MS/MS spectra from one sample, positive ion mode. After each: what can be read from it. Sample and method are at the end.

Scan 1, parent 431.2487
70.0654 249 C4H8N+
72.0810 257 C4H10N+
84.0808 130 C5H10N+
86.0965 999 C5H12N+
102.0549 104 C4H8NO2+
120.0807 192 C8H10N+
132.1018 138 C6H14NO2+
143.1177 135 C7H15N2O+
171.1127 133 C8H15N2O2+
243.1338 109 C11H19N2O4+ loss of C8H16N2O3
Call: C19H35N4O7+; most likely C19H34N4O7 as [M+H]+. No structure assigned. Estimated probability 0.91. Retention 2.1 min.

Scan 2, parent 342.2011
70.0653 306 C4H8N+
86.0964 768 C5H12N+
116.0705 999 C5H10NO2+
199.1439 491 C10H19N2O2+ loss of C6H9NO3
199.1802 311 C11H23N2O+ loss of C5H5NO4
227.1389 278 C11H19N2O3+ loss of C5H9NO2
227.1744 159 C12H23N2O2+ loss of C4H5NO3
255.1698 347 C13H23N2O3+ loss of C3H5NO2
301.0719 212
342.2010 206 C16H28N3O5+ precursor
Call: C16H28N3O5+; most likely C16H27N3O5 as [M+H]+. No structure assigned. Estimated probability 0.99. Retention 2.1 min.

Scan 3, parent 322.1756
70.0654 141 C4H8N+
72.0810 336 C4H10N+
84.0806 99 C5H10N+
86.0965 173 C5H12N+
120.0806 384 C8H10N+
124.0756 987 C7H10NO+ loss of C9H14N2O3
129.1021 999 C6H13N2O+ loss of C10H11NO3
136.0760 100 C8H10NO+ loss of C8H14N2O3
157.0970 175 C7H13N2O2+ loss of C9H11NO2
166.0860 313 C9H12NO2+ loss of C7H12N2O2
Call: C16H24N3O4+; most likely C16H23N3O4 as [M+H]+. No structure assigned. Estimated probability 0.97. Retention 2.1 min.

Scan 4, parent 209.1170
84.9597 543
107.0854 336 C8H11+ loss of C4H6O3
121.0646 278 C8H9O+ loss of C4H8O2
121.1011 232
131.0854 999 C10H11+ loss of C2H6O3
145.1011 449 C11H13+ loss of CH2O2 + H2O
149.0960 923 C10H13O+ loss of C2H4O2
163.1116 343 C11H15O+ loss of CH2O2
191.1065 516 C12H15O2+ loss of H2O
209.1169 672 C12H17O3+ precursor
Call: Ion formula C12H17O3+; adduct and structure open. Estimated probability 1.00. Retention 2.1 min.
Chance of each structure: 12-hydroxyjasmonic acid, O=C(O)CC1CCC(=O)C1CC=CCCO as [M+H-H2O]+: 8% | 4'-hydroxyjasmonic acid, CC(O)C=CCC1C(=O)CCC1CC(=O)O as [M+H-H2O]+: 4% | 2-[4-oxo-5-[(Z)-pent-2-enyl]cyclopent-2-en-1-yl]acetic acid, CCC=CCC1C(=O)C=CC1CC(=O)O as [M+H]+: 4% | none of these: 84%

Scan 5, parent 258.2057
70.0654 35 C4H8N+ loss of C10H20O3
81.0700 34 C6H9+ loss of C8H19NO3
95.0855 36 C7H11+ loss of C7H17NO3
98.0598 28 C5H8NO+ loss of C9H20O2
117.0697 32 C9H9+ loss of C5H19NO3
195.1013 22
222.1850 96 C14H24NO+ loss of 2 H2O
240.1955 331 C14H26NO2+ loss of H2O
241.1988 56
258.2058 999 C14H28NO3+ precursor
Call: C14H28NO3+; most likely C14H27NO3 as [M+H]+. No structure assigned. Estimated probability 0.90. Retention 2.1 min.
Chance of each structure for C14H27NO3 [M+H]+: CC1NC(CCCCCCCC(=O)O)CCC1O: 20% | none of these: 80%

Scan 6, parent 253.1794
81.0699 439 C6H9+ loss of C9H16O3
95.0854 999 C7H11+ loss of C8H14O3
107.0854 433 C8H11+ loss of C7H14O3
109.1011 721 C8H13+ loss of C7H12O3
119.0854 320 C9H11+ loss of C6H14O3
175.1480 294 C13H19+ loss of C2H6O3
191.1427 267 C13H19O+ loss of C2H6O2
217.1586 284 C15H21O+ loss of 2 H2O
223.1691 515 C14H23O2+ loss of CH2O
235.1690 879 C15H23O2+ loss of H2O
Call: Ion formula C15H25O3+; adduct and structure open. Estimated probability 1.00. Retention 2.2 min.

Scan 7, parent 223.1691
58.0655 122
81.0700 511 C6H9+ loss of C8H14O2
93.0698 188 C7H9+ loss of C7H14O2
95.0854 999 C7H11+ loss of C7H12O2
107.0854 333 C8H11+ loss of C6H12O2
109.1011 356 C8H13+ loss of C6H10O2
123.1166 284 C9H15+ loss of C5H8O2
163.1480 276 C12H19+ loss of C2H4O2
165.0546 184
223.1692 264 C14H23O2+ precursor
Call: Ion formula C14H23O2+; adduct and structure open. Estimated probability 0.99. Retention 2.2 min.
Chance of each structure for C14H22O2 [M+H]+: 14-methyl-1-oxacyclotetradeca-3,5-dien-2-one, CC1CCCCCCCC=CC=CC(=O)O1: 5% | 13-ethyl-1-oxacyclotrideca-6,9-dien-2-one, CCC1CCC=CCC=CCCCC(=O)O1: 4% | none of these: 91%

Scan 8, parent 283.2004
82.0652 899 C5H8N+
84.0808 999 C5H10N+ loss of C10H17NO3
88.1120 90 C5H14N+ loss of C10H13NO3
130.0862 290 C6H12NO2+ loss of C9H15NO
154.1227 91 C9H16NO+ loss of C6H11NO2
195.0645 104
219.1856 270 C14H23N2+ loss of CH2O2 + H2O
237.1959 622 C14H25N2O+ loss of CH2O2
238.2001 112
283.2006 562 C15H27N2O3+ precursor
Call: Ion formula C15H27N2O3+; adduct and structure open. Likely class: Carboxylic acids and derivatives. Estimated probability 0.96. Retention 2.2 min.

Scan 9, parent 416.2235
70.0654 357
72.0810 453
84.0808 217
86.0965 999
116.0705 265
289.1783 311 C18H25O3+ loss of C2H9NO5
317.1740 517 C19H25O4+ loss of CH9NO4
345.1697 410 C20H25O5+ loss of H9NO3
363.1800 427 C20H27O6+ loss of 2 H2O + NH3
381.1902 726 C20H29O7+ loss of H2O + NH3
Call: Ion formula C20H34NO8+; adduct and structure open. Estimated probability 0.92. Retention 2.2 min.

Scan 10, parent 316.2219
86.0964 778 C5H12N+
87.0997 47
132.1018 52 C6H14NO2+ loss of C9H16N2O2
149.0597 96 C9H9O2+ loss of C6H21N3O2
157.1335 999 C8H17N2O+ loss of C7H13NO3
158.1373 86
185.1283 263 C9H17N2O2+ loss of C6H13NO2
Call: C15H30N3O4+; most likely C15H29N3O4 as [M+H]+. No structure assigned. Estimated probability 1.00. Retention 2.2 min.
Chance of each structure for C15H29N3O4 [M+H]+: Ala-Ile-Ile, CCC(C)C(NC(=O)C(NC(=O)C(C)N)C(C)CC)C(=O)O: 8% | Ala-Ile-Leu, CCC(C)C(NC(=O)C(C)N)C(=O)NC(CC(C)C)C(=O)O: 6% | Ala-Leu-Ile, CCC(C)C(NC(=O)C(CC(C)C)NC(=O)C(C)N)C(=O)O: 5% | Ala-Leu-Leu, CC(C)CC(NC(=O)C(CC(C)C)NC(=O)C(C)N)C(=O)O: 3% | none of these: 78%

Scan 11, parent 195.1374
79.0543 110 C6H7+ loss of C6H12O2
93.0698 156 C7H9+ loss of C5H10O2
107.0854 76 C8H11+ loss of C4H8O2
133.1010 99 C10H13+ loss of C2H6O2
135.0438 103
135.1166 999 C10H15+ loss of C2H4O2
136.1200 125
137.0596 429 C8H9O2+ loss of C4H10
149.1323 60 C11H17+ loss of CH2O2
177.1271 74 C12H17O+ loss of H2O
Call: Ion formula C12H19O2+; adduct and structure open. Estimated probability 1.00. Retention 2.2 min.

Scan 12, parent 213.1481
79.0543 50 C6H7+ loss of C6H14O3
93.0698 71 C7H9+ loss of C5H12O3
107.0854 48 C8H11+ loss of C4H10O3
133.1010 102 C10H13+ loss of C2H8O3
135.1166 999 C10H15+ loss of C2H6O3
136.1200 120
149.1324 69 C11H17+ loss of CH2O2 + H2O
177.1272 95 C12H17O+ loss of 2 H2O
195.1378 95 C12H19O2+ loss of H2O
Call: Ion formula C12H21O3+; adduct and structure open. Estimated probability 1.00. Retention 2.2 min.

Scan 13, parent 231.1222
83.0856 348 C6H11+ loss of C5H8O5
93.0698 375 C7H9+ loss of C4H10O5
107.0854 338 C8H11+ loss of C3H8O5
121.1011 999
131.0854 312 C10H11+ loss of CH8O5
135.1166 934 C10H15+ loss of CH4O5
149.0960 517 C10H13O+ loss of CH6O4
167.1065 719 C10H15O2+ loss of CH2O2 + H2O
175.0966 238 C8H15O4+ loss of C3H4O
195.1011 228 C11H15O3+ loss of 2 H2O
Call: C11H19O5+; most likely C11H18O5 as [M+H]+. No structure assigned. Estimated probability 0.72. Retention 2.2 min.

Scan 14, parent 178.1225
58.0656 176 C3H8N+ loss of C8H8O
91.0542 273 C7H7+ loss of C4H9NO
105.0698 41 C8H9+ loss of C3H7NO
117.0697 58 C9H9+ loss of C2H7NO
119.0491 439 C8H7O+ loss of C3H9N
119.0854 999 C9H11+ loss of C2H5NO
133.1010 285 C10H13+ loss of CH3NO
137.0959 115 C9H13O+ loss of C2H3N
161.0960 119 C11H13O+ loss of NH3
178.1225 906 C11H16NO+ precursor
Call: Ion formula C11H16NO+; adduct and structure open. Estimated probability 1.00. Retention 2.3 min.
Chance of each structure for C11H16NO [M]+: (3-formylphenyl)methyl-trimethylazanium, C[N+](C)(C)Cc1cccc(C=O)c1: 8% | (2-formylphenyl)methyl-trimethylazanium, C[N+](C)(C)Cc1ccccc1C=O: 5% | none of these: 87%

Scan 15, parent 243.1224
119.0854 731 C9H11+ loss of C3H8O5
133.1010 175 C10H13+ loss of C2H6O5
137.0960 201 C9H13O+ loss of C3H6O4
161.0961 361 C11H13O+ loss of CH6O4
165.0909 590 C10H13O2+ loss of C2H6O3
179.1065 999 C11H15O2+ loss of CH2O2 + H2O
180.1099 139
189.0908 166 C12H13O2+ loss of 3 H2O
207.1014 205 C12H15O3+ loss of 2 H2O
225.1120 135 C12H17O4+ loss of H2O
Call: Ion formula C12H19O5+; adduct and structure open. Estimated probability 1.00. Retention 2.3 min.

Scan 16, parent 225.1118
91.0541 120 C7H7+ loss of C5H10O4
117.0697 77 C9H9+ loss of C3H8O4
119.0854 999 C9H11+ loss of C3H6O4
120.0887 103
133.1010 243 C10H13+ loss of C2H4O4
137.0960 277 C9H13O+ loss of C3H4O3
161.0960 345 C11H13O+ loss of CH2O2 + H2O
165.0909 346 C10H13O2+ loss of C2H4O2
179.1065 427 C11H15O2+ loss of CH2O2
189.0907 86 C12H13O2+ loss of 2 H2O
Call: Ion formula C12H17O4+; adduct and structure open. Estimated probability 1.00. Retention 2.3 min.

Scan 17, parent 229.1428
93.0698 140 C7H9+ loss of C5H12O4
105.0699 112 C8H9+ loss of C4H12O4
133.1010 999 C10H13+ loss of C2H8O4
134.1044 131
147.1167 273 C11H15+ loss of CH6O4
151.1117 803 C10H15O+ loss of C2H6O3
155.0701 229 C8H11O3+ loss of C4H10O
175.1117 133 C12H15O+ loss of 3 H2O
193.1222 354 C12H17O2+ loss of 2 H2O
211.1327 320 C12H19O3+ loss of H2O
Call: C12H21O4+; most likely C12H20O4 as [M+H]+. No structure assigned. Estimated probability 0.94. Retention 2.3 min.
Chance of each structure for C12H20O4 [M+H]+: 11-hydroxy-9,10-dihydrojasmonic acid, CC(O)CCCC1C(=O)CCC1CC(=O)O: 9% | 12-hydroxy-9,10-dihydrojasmonic acid, O=C(O)CC1CCC(=O)C1CCCCCO: 6% | CCC(O)CCC1C(=O)CCC1CC(=O)O (in silico): 3% | none of these: 82%

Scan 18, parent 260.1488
119.0854 336 C9H11+ loss of C3H11NO5
137.0959 97 C9H13O+ loss of C3H9NO4
161.0960 239 C11H13O+ loss of CH9NO4
165.0909 536 C10H13O2+ loss of C2H9NO3
179.1065 999 C11H15O2+ loss of CH7NO3
180.1097 129
189.0908 161 C12H13O2+ loss of H9NO3
207.1014 308 C12H15O3+ loss of 2 H2O + NH3
225.1120 501 C12H17O4+ loss of H2O + NH3
243.1223 173 C12H19O5+ loss of NH3
Call: C12H22NO5+; most likely C12H18O5 as [M+NH4]+. No structure assigned. Estimated probability 0.99. Retention 2.3 min.

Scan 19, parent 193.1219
58.0655 115
91.0542 157 C7H7+ loss of C5H10O2
105.0698 95 C8H9+ loss of C4H8O2
131.0854 91 C10H11+ loss of C2H6O2
133.1010 999 C10H13+ loss of C2H4O2
134.1044 112
135.0439 345 C8H7O2+ loss of C4H10
147.1167 122 C11H15+ loss of CH2O2
175.1116 124 C12H15O+ loss of H2O
193.1222 171 C12H17O2+ precursor
Call: Ion formula C12H17O2+; adduct and structure open. Estimated probability 1.00. Co-elutes with scan 17, which gives this ion as a fragment: possibly formed in the source. Retention 2.3 min.

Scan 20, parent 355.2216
82.0652 826 C5H8N+
84.0808 999 C5H10N+
86.0964 101 C5H12N+
98.0600 117 C5H8NO+
130.0861 308 C6H12NO2+
208.1328 126 C12H18NO2+ loss of C6H13NO3
210.1488 96 C12H20NO2+ loss of C6H11NO3
291.2061 274 C17H27N2O2+ loss of CH2O2 + H2O
309.2163 337 C17H29N2O3+ loss of CH2O2
355.2223 733 C18H31N2O5+ precursor
Call: Level 4: C18H31N2O5+. Retention 2.3 min.

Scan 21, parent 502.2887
72.0810 587 C4H10N+
84.0809 116 C5H10N+
86.0964 303 C5H12N+
137.0594 246 C8H9O2+
201.1230 129 C9H17N2O3+
235.1438 159 C13H19N2O2+
236.1278 999 C13H18NO3+
237.1320 133
257.0887 109
502.2909 464 C27H40N3O6+ precursor
Call: C27H40N3O6+; most likely C27H39N3O6 as [M+H]+. No structure assigned. Likely class: Phenols. Estimated probability 0.95. Retention 2.4 min.
Chance of each structure for C27H39N3O6 [M+H]+: COc1cc(CCC(=O)NCCCCNCCCNC(=O)CCc2ccc(O)c(OC)c2)ccc1O (in silico): 7% | COc1cc(CCC(=O)NCCCN(CCCCN)C(=O)CCc2ccc(O)c(OC)c2)ccc1O (in silico): 3% | none of these: 90%

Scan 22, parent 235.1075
145.0283 110 C9H5O2+ loss of C3H10N2O
147.0915 121 C9H11N2+ loss of C3H4O3
177.0545 442 C10H9O3+ loss of C2H6N2
189.1021 121 C11H13N2O+ loss of CH2O2
191.0813 510 C10H11N2O2+ loss of C2H4O
192.0847 64
195.0649 48
217.0970 691 C12H13N2O2+ loss of H2O
218.1004 102
235.1076 999 C12H15N2O3+ precursor
Call: Ion formula C12H15N2O3+; adduct and structure open. Estimated probability 1.00. Retention 2.4 min.

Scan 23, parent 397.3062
70.0654 129 C4H8N+
72.0810 999 C4H10N+
81.0699 99 C6H9+
86.0965 155 C5H12N+
89.1073 704 C4H13N2+
93.0696 85 C7H9+
344.2568 84 C22H34NO2+ loss of 2 H2O + NH3
379.2952 341 C22H39N2O3+ loss of H2O
380.2992 138
397.3036 501 C22H41N2O4+ precursor
Call: C22H41N2O4+; most likely C22H40N2O4 as [M+H]+. No structure assigned. Estimated probability 0.87. Retention 2.4 min.

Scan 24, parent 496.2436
72.0810 90 C4H10N+
112.1119 64 C7H14N+
121.0648 64 C8H9O+
149.0597 148 C9H9O2+
175.0388 183 C10H7O3+
325.1060 117 C19H17O5+ loss of C8H17N3O
351.0857 98 C20H15O6+ loss of C7H19N3
408.1436 441 C23H22NO6+ loss of C4H12N2
409.1469 102
496.2435 999 C27H34N3O6+ precursor
Call: C27H34N3O6+; most likely C27H33N3O6 as [M+H]+. No structure assigned. Estimated probability 0.98. Retention 2.4 min.
Chance of each structure for C27H33N3O6 [M+H]+: COc1ccc2cc1Oc1cc(cc(OC)c1O)C=CC(=O)NCCCCNCCCNC(=O)C=C2: 7% | COc1cc2ccc1Oc1cc(cc(OC)c1O)C=CC(=O)NCCCCNCCCNC(=O)C=C2 (in silico): 5% | COc1c2ccc(c1OC)Oc1cc(ccc1O)C=CC(=O)NCCCNCCCCNC(=O)C=C2: 4% | none of these: 84%

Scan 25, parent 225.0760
91.0541 107 C7H7+ benzyl/tropylium
93.0698 101 C7H9+ loss of C4H4O5
119.0490 285 C8H7O+ loss of C3H6O4
147.0439 315 C9H7O2+ coumaroyl acylium
165.0545 116 C9H9O3+ loss of C2H4O2
175.0388 834 C10H7O3+ loss of CH6O2
176.0421 102
192.0414 164
207.0650 999 C11H11O4+ loss of H2O
208.0683 133
Call: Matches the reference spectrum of Sinapic acid. Formula C11H12O5, ion [M+H]+, structure COc1cc(C=CC(=O)O)cc(OC)c1O. Class: Phenylpropanoids and polyketides / Cinnamic acids and derivatives. Retention 2.4 min.

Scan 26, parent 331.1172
123.0439 157 C7H7O2+
149.0597 999 C9H9O2+ loss of C9H10O4
150.0631 92
161.0597 67 C10H9O2+ loss of C8H10O4
165.0546 105 C9H9O3+ loss of C9H10O3
295.0956 85 C18H15O4+ loss of 2 H2O
313.1060 101 C18H17O5+ loss of H2O
Call: C18H19O6+; most likely C18H18O6 as [M+H]+. No structure assigned. Likely class: Furanoid lignans. Estimated probability 0.99. Retention 2.5 min.
Chance of each structure for C18H18O6 [M+H]+: 3,4-bis[(3,4-dihydroxyphenyl)methyl]oxolan-2-one, O=C1OCC(Cc2ccc(O)c(O)c2)C1Cc1ccc(O)c(O)c1: 13% | O=C1OCC(Cc2cc(O)cc(O)c2)C1Cc1cc(O)cc(O)c1 (in silico): 6% | none of these: 81%

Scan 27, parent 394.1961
72.0810 114 C4H10N+
86.0964 470 C5H12N+
95.0490 118 C6H7O+
120.0807 421 C8H10N+
156.1022 110 C8H14NO2+
166.0862 155 C9H12NO2+
201.1230 999 C9H17N2O3+ loss of C10H11NO3
202.1266 111
229.1180 114 C10H17N2O4+ loss of C9H11NO2
235.1078 108 C12H15N2O3+ loss of C7H13NO3
Call: C19H28N3O6+; most likely C19H27N3O6 as [M+H]+. No structure assigned. Likely class: Polypeptides. Estimated probability 0.94. Retention 2.5 min.
Chance of each structure for C19H27N3O6 [M+H]+: Asp-Ile-Phe, CCC(C)C(NC(=O)C(N)CC(=O)O)C(=O)NC(Cc1ccccc1)C(=O)O: 52% | Asp-Leu-Phe, CC(C)CC(NC(=O)C(N)CC(=O)O)C(=O)NC(Cc1ccccc1)C(=O)O: 7% | none of these: 41%

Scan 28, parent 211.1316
81.0336 745 C5H5O+ loss of C7H14O2
81.0699 413 C6H9+ loss of C6H10O3
83.0855 380 C6H11+ loss of C6H8O3
95.0492 330 C6H7O+ loss of C6H12O2
97.0648 999 C6H9O+ loss of C6H10O2
119.0854 426 C9H11+ loss of C3H8O3
124.0758 327
175.1108 359 C12H15O+ loss of 2 H2O
193.1218 486 C12H17O2+ loss of H2O
211.1305 484 C12H19O3+ precursor
Call: Ion formula C12H19O3+; adduct and structure open. Estimated probability 1.00. Retention 2.5 min.

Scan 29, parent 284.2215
81.0700 17 C6H9+
84.0810 16 C5H10N+
95.0856 15 C7H11+ loss of C9H19NO3
121.0646 13 C8H9O+ loss of C8H21NO2
123.0438 16 C7H7O2+ loss of C9H23NO
248.2002 56 C16H26NO+ loss of 2 H2O
266.2111 135 C16H28NO2+ loss of H2O
267.1585 13
267.2143 21
284.2213 999 C16H30NO3+ precursor
Call: C16H30NO3+; most likely C16H29NO3 as [M+H]+. No structure assigned. Estimated probability 0.79. Retention 2.6 min.

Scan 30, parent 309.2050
81.0699 680 C6H9+
93.0698 404 C7H9+
99.0804 999 C6H11O+
109.0647 519 C7H9O+
123.0803 591 C8H11O+ loss of C10H18O3
127.0752 380
273.1843 453 C18H25O2+ loss of 2 H2O
291.1948 978 C18H27O3+ loss of H2O
292.1513 490
309.2053 334 C18H29O4+ precursor
Call: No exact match. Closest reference: FA 18:2;O3 ([M+H-2H2O]+ 293.2111), shifted by +15.9949 (+O). 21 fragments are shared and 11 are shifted. That gives C18H29O4+. The formula is firmer than the structure. Retention 2.6 min.

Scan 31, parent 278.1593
124.0870 149
133.1008 157 C10H13+ loss of C2H11NO6
161.0961 442 C11H13O+ loss of CH11NO5
189.0909 213 C12H13O2+ loss of H11NO4
197.1170 999 C11H17O3+ loss of CH7NO3
204.0436 325
207.1015 212 C12H15O3+ loss of H9NO3
215.1277 753 C11H19O4+ loss of CH5NO2
225.1122 432 C12H17O4+ loss of 2 H2O + NH3
243.1220 222 C12H19O5+ loss of H2O + NH3
Call: C12H24NO6+; most likely C12H20O6 as [M+NH4]+. No structure assigned. Estimated probability 0.96. Retention 2.6 min.
Chance of each structure for C12H20O6 [M+NH4]+: O=C(O)CCCCCCCC(=O)CC(O)C(=O)O (in silico): 14% | 8-[(2S,4S)-2,4-dihydroxy-3-oxooxolan-2-yl]octanoic acid, O=C(O)CCCCCCCC1(O)OCC(O)C1=O: 9% | none of these: 77%

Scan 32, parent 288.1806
90.9765 237
119.0854 154 C9H11+ loss of C5H15NO5
121.1012 161
163.1114 177 C11H15O+ loss of C3H11NO4
181.1212 207 C11H17O2+ loss of C3H9NO3
191.1066 173 C12H15O2+ loss of C2H11NO3
227.1270 238 C12H19O4+ loss of C2H7NO
252.1592 563 C14H22NO3+ loss of 2 H2O
270.1699 999 C14H24NO4+ loss of H2O
271.1716 312
Call: C14H26NO5+; most likely C14H25NO5 as [M+H]+. No structure assigned. Estimated probability 0.94. Retention 2.6 min.
Chance of each structure for C14H25NO5 [M+H]+: O=C(O)CCCCCCCC(=O)CCC(=O)NCCO: 31% | none of these: 69%

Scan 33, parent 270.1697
67.0545 89 C5H7+
74.0239 90 C2H4NO2+ loss of C12H20O2
81.0699 105 C6H9+ loss of C8H15NO4
84.0807 118 C5H10N+ loss of C9H14O4
86.0964 105 C5H12N+ loss of C9H12O4
124.0752 96 C7H10NO+ loss of C7H14O3
158.1175 378 C8H16NO2+ loss of C6H8O2
252.1590 999 C14H22NO3+ loss of H2O
253.1630 165
270.1695 858 C14H24NO4+ precursor
Call: Ion formula C14H24NO4+; adduct and structure open. Estimated probability 0.99. Retention 2.6 min.

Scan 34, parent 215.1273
91.0542 188 C7H7+ loss of C4H12O4
105.0698 113 C8H9+ loss of C3H10O4
107.0854 157 C8H11+ loss of C3H8O4
109.1012 325 C8H13+ loss of C3H6O4
133.1011 999 C10H13+ loss of CH6O4
134.1044 129
151.1117 585 C10H15O+ loss of CH2O2 + H2O
161.0961 191
179.1065 157
215.1277 364 C11H19O4+ precursor
Call: Tentative: 2-Undecenedioic acid (C11H18O4, [M+H]+), O=C(O)C=CCCCCCCCC(=O)O, or a close isomer. Shorthand FA 11:2;O2. (Lipids and lipid-like molecules / Fatty Acyls). Retention 2.7 min.

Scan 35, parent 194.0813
58.0655 145 C3H8N+ loss of C7H4O3
106.0651 182 C7H8N+ loss of C3H4O3
122.0964 95 C8H12N+ loss of C2O3
124.0390 56 C6H6NO2+ loss of C4H6O
135.0439 446 C8H7O2+ loss of C2H5NO
145.0284 150 C9H5O2+ loss of CH7NO
150.0913 999 C9H12NO+ loss of CO2
151.0949 112
177.0545 232 C10H9O3+ loss of NH3
194.0810 536 C10H12NO3+ precursor
Call: Ion formula probably C10H12NO3+. Estimated probability 0.54. Retention 2.7 min.

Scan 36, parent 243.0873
135.1167 19
172.0869 133 C10H10N3+ loss of C2HNO2
173.0900 19
179.1430 23
197.0120 18
198.0659 18 C11H8N3O+ loss of CH3NO
200.0820 34 C11H10N3O+ loss of HNCO
216.0768 139 C11H10N3O2+ loss of HCN
225.1483 20
243.0874 999 C12H11N4O2+ precursor
Call: Tentative: lumichrome (C12H10N4O2, [M+H]+), Cc1cc2nc3nc(O)nc(O)c3nc2cc1C, or a close isomer. Class: Organoheterocyclic compounds > Pteridines and derivatives. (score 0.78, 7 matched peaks). Retention 2.7 min.

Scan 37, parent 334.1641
107.0491 280 C7H7O+
133.0647 513 C9H9O+
134.0681 54
145.0647 81 C10H9O+ loss of C8H15NO4
161.0597 59 C10H9O2+ loss of C8H15NO3
187.0752 234 C12H11O2+ loss of C6H13NO3
205.0860 127 C12H13O3+ loss of C6H11NO2
263.1062 166 C18H15O2+ loss of H9NO3
281.1166 999 C18H17O3+ loss of 2 H2O + NH3
282.1199 228
Call: C18H24NO5+; most likely C18H20O5 as [M+NH4]+. No structure assigned. Estimated probability 0.97. Retention 2.7 min.

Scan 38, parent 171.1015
55.0547 907 C4H7+ loss of C5H8O3
67.0546 152 C5H7+ loss of C4H8O3
69.0702 153 C5H9+ loss of C4H6O3
79.0544 187 C6H7+ loss of C3H8O3
81.0700 175 C6H9+ loss of C3H6O3
83.0856 615 C6H11+ loss of C3H4O3
89.0710 154
97.1012 999 C7H13+ loss of C2H2O3
107.0854 230 C8H11+ loss of CH2O2 + H2O
125.0960 285 C8H13O+ loss of CH2O2
Call: Ion formula C9H15O3+; adduct and structure open. Likely class: Lactones. Estimated probability 1.00. Retention 2.7 min.

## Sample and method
Species: Mus musculus
Instrument: Q Exactive
Strain: C57BL/6N
Method: C18 UHPLC, Q Exactive, positive mode
Material: feces
Study: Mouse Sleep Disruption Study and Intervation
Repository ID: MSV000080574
